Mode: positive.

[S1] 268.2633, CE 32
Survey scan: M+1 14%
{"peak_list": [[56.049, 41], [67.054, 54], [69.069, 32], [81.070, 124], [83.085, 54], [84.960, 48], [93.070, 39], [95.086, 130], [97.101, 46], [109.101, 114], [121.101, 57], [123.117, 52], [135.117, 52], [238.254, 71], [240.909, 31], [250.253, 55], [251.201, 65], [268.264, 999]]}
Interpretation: Composition C17H34NO+; not identified further. RT = 13.5 min

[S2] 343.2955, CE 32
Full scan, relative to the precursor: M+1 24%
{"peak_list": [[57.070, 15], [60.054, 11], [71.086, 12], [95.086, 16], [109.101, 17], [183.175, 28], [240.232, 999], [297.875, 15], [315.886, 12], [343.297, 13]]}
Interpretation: Fragments: 240.232 C15H30NO+, 109.101 C8H13+, 95.086 C7H11+, 57.070 C4H9+. Level 2: Lauramidopropyl betaine | C19H39N2O3 | [M]+ | CCCCCCCCCCCC(=O)NCCC[N+](C)(C)CC(=O)O Chain isomers are possible. Class: Organic acids and derivatives / Carboxylic acids and derivatives. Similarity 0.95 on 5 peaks. RT = 13.5 min

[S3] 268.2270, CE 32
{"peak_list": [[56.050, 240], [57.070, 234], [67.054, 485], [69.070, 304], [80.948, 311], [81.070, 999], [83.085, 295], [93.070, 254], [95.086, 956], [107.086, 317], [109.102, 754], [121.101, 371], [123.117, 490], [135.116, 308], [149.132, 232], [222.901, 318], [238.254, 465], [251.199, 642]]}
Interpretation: Main product ions: 109.102 C8H13+, 95.086 C7H11+, 81.070 C6H9+. Composition C16H30NO2+; not identified further. RT = 13.5 min

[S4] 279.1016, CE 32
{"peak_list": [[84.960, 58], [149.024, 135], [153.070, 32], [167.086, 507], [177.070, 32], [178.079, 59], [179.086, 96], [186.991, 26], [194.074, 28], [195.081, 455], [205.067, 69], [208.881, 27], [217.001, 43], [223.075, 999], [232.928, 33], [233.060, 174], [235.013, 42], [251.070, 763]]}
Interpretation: C18H15O3+; most likely C18H14O3 as [M+H]+. No structure assigned. RT = 13.5 min.
Possible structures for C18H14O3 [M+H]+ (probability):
2-ethoxy-3-phenylnaphthalene-1,4-dione, CCOC1=C(c2ccccc2)C(=O)c2ccccc2C1=O (0.34)
2-ethoxy-6-phenylnaphthalene-1,4-dione, CCOC1=CC(=O)c2cc(-c3ccccc3)ccc2C1=O (0.12)
2-(4-ethoxyphenyl)naphthalene-1,4-dione, CCOc1ccc(C2=CC(=O)c3ccccc3C2=O)cc1 (0.05)
2-ethoxy-5-phenylnaphthalene-1,4-dione, CCOC1=CC(=O)c2c(cccc2-c2ccccc2)C1=O (0.03)
something else (0.46)

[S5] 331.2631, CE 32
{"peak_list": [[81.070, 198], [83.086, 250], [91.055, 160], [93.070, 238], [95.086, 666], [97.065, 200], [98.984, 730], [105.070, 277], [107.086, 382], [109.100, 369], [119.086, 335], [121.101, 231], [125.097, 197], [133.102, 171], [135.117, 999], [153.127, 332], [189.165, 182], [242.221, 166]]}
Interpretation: Assigned ions: 135.117 C10H15+, 95.086 C7H11+. Composition C22H35O2+; not identified further. RT = 13.5 min.
Possible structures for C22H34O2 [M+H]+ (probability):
10-[5]-ladderane-decanoic acid, O=C(O)CCCCCCCCCC1CC2C1C1C3C4CCC4C3C21 (0.06)
something else (0.94)

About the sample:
Species: Homo sapiens
Mass spectrometer: Thermo Q Exactive HF-X Orbitrap
Study design: Pilot study testing the feasibility of untargeted metabolomics on human seminal plasma from a cohort on environmental effects on sperm and development. Samples are grouped by semen quality and live birth outcome, alongside NIST plasma reference material and pooled QC samples.
Birth outcome: Live birth
Clinical group: low semen quality
Material: seminal plasma
Run details: seminal quality: LSQ
Title: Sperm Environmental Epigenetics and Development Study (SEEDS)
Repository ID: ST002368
